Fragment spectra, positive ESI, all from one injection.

{"spectrum": 1, "selectedIonMz": 194.1174, "chargeState": "1+", "mz": [58.0655, 135.0439, 136.0469, 194.1173], "rel": [20, 58, 2, 100], "ion": ["C3H8N+", "C8H7O2+ loss of C3H9N", "", "C11H16NO2+ precursor"]}
Likely formula C11H15NO2 ([M+H]+, ion C11H16NO2+). Estimated probability 0.94. Observed at 1.4 min.
Structure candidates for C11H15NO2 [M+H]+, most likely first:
0.13 1,3-Benzodioxolylbutanamine, CCC(N)Cc1ccc2c(c1)OCO2
0.05 3-[[ethyl(methyl)amino]methyl]benzoic acid, CCN(C)Cc1cccc(C(=O)O)c1
0.82 none of these

{"spectrum": 2, "selectedIonMz": 136.1120, "chargeState": "1+", "mz": [73.9315, 87.8917, 121.0882, 136.1119], "rel": [2, 2, 4, 100], "ion": ["", "", "C8H11N+•", "C9H14N+ precursor"]}
Ion formula C9H14N+; adduct and structure open. Estimated probability 1.00. Observed at 2.2 min.

{"spectrum": 3, "selectedIonMz": 311.0802, "chargeState": "1+", "mz": [68.0497, 92.0493, 108.0442, 127.0501, 154.0609, 155.0687, 156.0112, 156.0767, 157.0804, 173.0581, 218.0229, 230.0795, 236.0332, 245.1029, 311.0800], "rel": [8, 6, 43, 3, 4, 6, 77, 100, 4, 5, 13, 3, 4, 20, 95], "ion": ["", "C6H6N+", "C6H6NO+", "C5H7N2O2+", "C6H8N3O2+", "", "C6H6NO2S+", "C6H10N3O2+", "", "", "C6H8N3O4S+ loss of C6H7N", "", "", "C12H13N4O2+ loss of H2O2S", "C12H15N4O4S+ precursor"]}
Level 2: Sulfadimethoxine | C12H14N4O4S | [M+H]+ | COc1cc(NS(=O)(=O)c2ccc(N)cc2)nc(OC)n1 The isomer Sulfadoxine (COc1ncnc(NS(=O)(=O)c2ccc(N)cc2)c1OC) fits about as well. Compound class: Benzene and substituted derivatives. Observed at 3.6 min.

{"spectrum": 4, "selectedIonMz": 175.1479, "chargeState": "1+", "mz": [81.0698, 91.0540, 93.0695, 95.0854, 99.0035, 105.0693, 107.0854, 119.0855, 133.1009, 147.1161, 175.1479], "rel": [14, 5, 7, 6, 4, 6, 6, 31, 23, 17, 100], "ion": ["C6H9+ loss of C7H10", "C7H7+ loss of C6H12", "C7H9+ loss of C6H10", "C7H11+ loss of C6H8", "", "C8H9+ loss of C5H10", "C8H11+ loss of C5H8", "C9H11+ loss of C4H8", "C10H13+ loss of C3H6", "C11H15+ loss of C2H4", "C13H19+ precursor"]}
Ion formula C13H19+; adduct and structure open. Estimated probability 1.00. Observed at 4.7 min.

{"spectrum": 5, "selectedIonMz": 365.2776, "chargeState": "1+", "mz": [80.0714, 82.8802, 93.9406, 126.0524, 150.0331, 240.2318, 262.2137, 269.1604, 307.2713, 308.2746, 365.2773], "rel": [2, 2, 2, 60, 2, 37, 49, 3, 64, 4, 100], "ion": ["", "", "", "C4H9NNaO2+", "", "C15H30NO+", "C15H29NNaO+", "", "C17H36N2NaO+ loss of C2H2O2", "", "C19H38N2NaO3+ precursor"]}
[M+Na]+ of C19H38N2O3: Lauramidopropyl betaine, CCCCCCCCCCCC(=O)NCCC[N+](C)(C)CC(=O)[O-], or an isomer much like it. Likely class: Carboxylic acids and derivatives. Estimated probability 0.94. Observed at 4.9 min.
Structure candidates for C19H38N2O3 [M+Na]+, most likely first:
0.94 Lauramidopropyl betaine, CCCCCCCCCCCC(=O)NCCC[N+](C)(C)CC(=O)[O-]
0.06 none of these

{"spectrum": 6, "selectedIonMz": 290.2684, "chargeState": "1+", "mz": [56.0498, 57.0702, 58.0655, 71.0857, 74.0602, 88.0756, 118.0860, 122.0809, 242.2474, 243.2511, 272.2577, 290.2682], "rel": [7, 3, 6, 3, 10, 9, 6, 10, 45, 5, 3, 100], "ion": ["C3H6N+", "C4H9+", "C3H8N+", "C5H11+", "C3H8NO+", "C4H10NO+", "C5H12NO2+", "C4H12NO3+", "C15H32NO+ loss of CH4O2", "", "C16H34NO2+ loss of H2O", "C16H36NO3+ precursor"]}
Likely formula C16H35NO3 ([M+H]+, ion C16H36NO3+). Likely class: Organonitrogen compounds. Estimated probability 0.90. Observed at 5.1 min.
Structure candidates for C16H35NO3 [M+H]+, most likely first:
0.49 N,N-bis(2-hydroxyethyl)dodecan-1-amine oxide, CCCCCCCCCCCC[N+]([O-])(CCO)CCO
0.51 none of these

{"spectrum": 7, "selectedIonMz": 135.0802, "chargeState": "1+", "mz": [79.0542, 91.0540, 105.0697, 107.0854, 108.0888, 109.0646, 121.0884, 135.0807], "rel": [4, 12, 13, 100, 5, 5, 5, 10], "ion": ["C6H7+ loss of C3H4O", "C7H7+ loss of C2H4O", "C8H9+ loss of CH2O", "C8H11+ loss of CO", "", "C7H9O+ loss of C2H2", "", "C9H11O+ precursor"]}
Ion formula C9H11O+; adduct and structure open. Likely class: Benzene and substituted derivatives. Estimated probability 1.00. Observed at 5.5 min.

{"spectrum": 8, "selectedIonMz": 200.2007, "chargeState": "1+", "mz": [64.9776, 74.0967, 88.0757, 100.0759, 102.0913, 117.9594, 132.1592, 160.8579, 200.2007], "rel": [5, 28, 5, 6, 9, 23, 4, 5, 100], "ion": ["", "C4H12N+", "C4H10NO+", "C5H10NO+", "C5H12NO+ loss of C7H14", "", "", "", "C12H26NO+ precursor"]}
Likely formula C12H25NO ([M+H]+, ion C12H26NO+). Likely class: Fatty Acyls. Estimated probability 0.94. Observed at 6.0 min.
Structure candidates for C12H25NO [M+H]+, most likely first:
0.09 N,N-diethyloctanamide, CCCCCCCC(=O)N(CC)CC
0.07 Dodecanamide, CCCCCCCCCCCC(N)=O
0.84 none of these

{"spectrum": 9, "selectedIonMz": 421.2322, "chargeState": "1+", "mz": [55.0271, 63.9713, 80.9478, 146.9817, 158.8025, 175.0539, 182.8067, 203.0439, 249.9315, 321.1437, 421.2315], "rel": [6, 5, 7, 58, 7, 6, 7, 11, 8, 28, 100], "ion": ["", "", "", "C2H5NaO4P+", "", "", "", "C6H13NaO4P+", "", "C12H27NaO6P+", "C18H39NaO7P+ precursor"]}
Likely formula C18H39O7P ([M+Na]+, ion C18H39NaO7P+). Likely class: Organic phosphoric acids and derivatives. Estimated probability 0.94. Observed at 6.5 min.
Structure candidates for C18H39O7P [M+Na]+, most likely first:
0.16 Tri(butoxyethyl)phosphate, CCCCOCCOP(=O)(OCCOCCCC)OCCOCCCC
0.84 none of these

{"spectrum": 10, "selectedIonMz": 125.0820, "chargeState": "1+", "mz": [59.8981, 83.0604, 84.0445, 84.0559, 109.0013, 116.9719, 125.0820], "rel": [1, 3, 2, 10, 1, 2, 100], "ion": ["", "C4H7N2+ loss of CH2N2", "", "C3H6N3+ loss of C2H3N", "", "", "C5H9N4+ precursor"]}
Ion formula C5H9N4+; adduct and structure open. Estimated probability 1.00. Observed at 10.6 min.

{"spectrum": 11, "selectedIonMz": 128.1069, "chargeState": "1+", "mz": [69.0702, 70.0652, 87.0187, 128.1067], "rel": [14, 15, 10, 100], "ion": ["C5H9+ loss of C2H5NO", "C4H8N+ loss of C3H6O", "", "C7H14NO+ precursor"]}
Ion formula C7H14NO+; adduct and structure open. Estimated probability 0.99. Observed at 11.7 min.

{"spectrum": 12, "selectedIonMz": 170.1537, "chargeState": "1+", "mz": [60.0448, 69.0701, 72.0445, 89.0709, 92.0495, 93.0572, 111.1166, 128.1432, 128.9506, 129.1466, 146.9611, 170.1537], "rel": [21, 41, 14, 11, 9, 4, 18, 100, 13, 6, 7, 56], "ion": ["C2H6NO+", "C5H9+", "C3H6NO+ loss of C7H14", "", "", "", "C8H15+ loss of C2H5NO", "C8H18N+ loss of C2H2O", "", "", "", "C10H20NO+ precursor"]}
Ion formula C10H20NO+; adduct and structure open. Estimated probability 1.00. Observed at 11.8 min.

{"spectrum": 13, "selectedIonMz": 125.0708, "chargeState": "1+", "mz": [83.0604, 84.0444, 84.0554, 84.0807, 107.0601, 116.9718, 125.0708], "rel": [15, 44, 6, 2, 5, 3, 100], "ion": ["C4H7N2+ loss of C2H2O", "C4H6NO+ loss of C2H3N", "", "", "C6H7N2+ loss of H2O", "", "C6H9N2O+ precursor"]}
Ion formula C6H9N2O+; adduct and structure open. Estimated probability 1.00. Observed at 11.8 min.

{"spectrum": 14, "selectedIonMz": 206.1173, "chargeState": "1+", "mz": [58.0656, 83.0604, 90.9766, 113.9634, 114.9648, 115.9639, 116.0523, 123.0439, 124.0868, 132.9763, 133.9749, 147.0805, 148.0865, 149.0593, 161.0959, 162.1274, 164.1066, 165.0909, 165.1133, 189.0907, 190.0962, 206.1173], "rel": [45, 3, 2, 4, 2, 16, 2, 32, 9, 2, 4, 3, 9, 15, 10, 14, 5, 9, 10, 23, 2, 100], "ion": ["C3H8N+", "", "", "", "", "", "", "C7H7O2+ loss of C5H9N", "", "", "", "C10H11O+ loss of C2H5NO", "", "C9H9O2+ loss of C3H7N", "C11H13O+ loss of CH3NO", "C11H16N+ loss of CO2", "C10H14NO+ loss of C2H2O", "C10H13O2+ loss of C2H3N", "", "C12H13O2+ loss of NH3", "", "C12H16NO2+ precursor"]}
Ion formula C12H16NO2+; adduct and structure open. Estimated probability 0.99. Observed at 11.8 min.

{"spectrum": 15, "selectedIonMz": 262.1796, "chargeState": "1+", "mz": [57.0703, 58.0656, 149.0594, 161.0960, 164.1072, 179.1061, 189.0909, 205.1217, 206.1172, 217.1589, 220.1708, 245.1539, 262.1797], "rel": [8, 24, 1, 1, 1, 2, 7, 1, 1, 1, 1, 3, 100], "ion": ["C4H9+", "C3H8N+", "", "C11H13O+", "C10H14NO+ loss of C6H10O", "C11H15O2+ loss of C5H9N", "C12H13O2+ loss of C4H11N", "C13H17O2+ loss of C3H7N", "C12H16NO2+ loss of C4H8", "C15H21O+ loss of CH3NO", "", "C16H21O2+ loss of NH3", "C16H24NO2+ precursor"]}
Ion formula C16H24NO2+; adduct and structure open. Estimated probability 1.00. Observed at 11.8 min.

{"spectrum": 16, "selectedIonMz": 166.0972, "chargeState": "1+", "mz": [83.0604, 107.0603, 124.0868, 125.0710, 125.0822, 125.0904, 142.9668, 148.0867, 149.0820, 149.0908, 166.0971], "rel": [23, 11, 100, 9, 21, 3, 27, 30, 5, 3, 43], "ion": ["C4H7N2+ loss of C4H5NO", "C6H7N2+ loss of C2H5NO", "C6H10N3+ loss of C2H2O", "C6H9N2O+ loss of C2H3N", "", "", "", "C8H10N3+ loss of H2O", "", "", "C8H12N3O+ precursor"]}
Likely formula C8H11N3O ([M+H]+, ion C8H12N3O+). Estimated probability 0.97. Observed at 11.8 min.

{"spectrum": 17, "selectedIonMz": 165.1133, "chargeState": "1+", "mz": [66.0342, 83.0604, 107.0603, 123.0915, 124.0868, 125.0710, 125.0821, 142.9667, 148.0867, 149.0922, 165.1137], "rel": [6, 50, 72, 3, 48, 4, 13, 16, 100, 4, 80], "ion": ["C4H4N+ loss of C4H9N3", "C4H7N2+ loss of C4H6N2", "C6H7N2+ loss of C2H6N2", "", "C6H10N3+ loss of C2H3N", "", "C5H9N4+ loss of C3H4", "", "C8H10N3+ loss of NH3", "", "C8H13N4+ precursor"]}
Ion formula C8H13N4+; adduct and structure open. Estimated probability 1.00. Observed at 11.8 min.

{"spectrum": 18, "selectedIonMz": 189.1132, "chargeState": "1+", "mz": [66.0342, 74.9069, 106.0558, 107.0603, 147.0915, 148.0869, 149.0821, 172.0865, 189.1134], "rel": [1, 1, 1, 11, 1, 19, 2, 9, 100], "ion": ["C4H4N+", "", "", "C6H7N2+ loss of C4H6N2", "C9H11N2+ loss of CH2N2", "C8H10N3+ loss of C2H3N", "C7H9N4+ loss of C3H4", "C10H10N3+ loss of NH3", "C10H13N4+ precursor"]}
Ion formula C10H13N4+; adduct and structure open. Estimated probability 0.99. Observed at 11.8 min.

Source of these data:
MS platform: Q Exactive
Study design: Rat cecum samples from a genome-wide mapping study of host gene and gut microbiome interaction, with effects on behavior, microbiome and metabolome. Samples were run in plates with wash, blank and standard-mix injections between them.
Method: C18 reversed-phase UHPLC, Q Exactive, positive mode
Run type: blank
Study: SEED - Rat Cecum
Keywords: SEED, CMI, rat, cecum
